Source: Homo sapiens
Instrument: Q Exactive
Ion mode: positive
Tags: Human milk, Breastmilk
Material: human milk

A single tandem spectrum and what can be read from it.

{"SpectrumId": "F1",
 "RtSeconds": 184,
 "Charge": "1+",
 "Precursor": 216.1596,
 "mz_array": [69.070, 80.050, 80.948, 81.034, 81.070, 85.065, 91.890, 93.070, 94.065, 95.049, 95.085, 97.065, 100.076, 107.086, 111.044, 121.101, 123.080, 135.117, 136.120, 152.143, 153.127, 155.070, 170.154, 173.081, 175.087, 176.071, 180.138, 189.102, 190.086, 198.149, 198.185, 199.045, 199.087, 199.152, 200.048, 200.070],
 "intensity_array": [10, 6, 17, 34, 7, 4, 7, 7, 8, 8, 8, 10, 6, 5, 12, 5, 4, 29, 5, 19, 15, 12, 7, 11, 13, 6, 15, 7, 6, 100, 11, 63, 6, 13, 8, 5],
 "assignment": ["C5H9+", "C5H6N+", "", "C5H5O+", "C6H9+", "C5H9O+", "", "C7H9+", "C6H8N+", "C6H7O+", "C7H11+", "C6H9O+", "C5H10NO+", "C8H11+", "C6H7O2+", "C9H13+ (C2H9NO3 lost)", "C8H11O+ (C3H11NO2 lost)", "C10H15+ (CH7NO3 lost)", "", "C10H18N+ (CH2O2 + H2O lost)", "C10H17O+ (CH5NO2 lost)", "", "C10H20NO+ (CH2O2 lost)", "", "", "", "C11H18NO+ (2 H2O lost)", "", "", "C11H20NO2+ (H2O lost)", "", "", "", "", "", ""]}
Annotation: Likely formula C11H21NO3 ([M+H]+, ion C11H22NO3+).
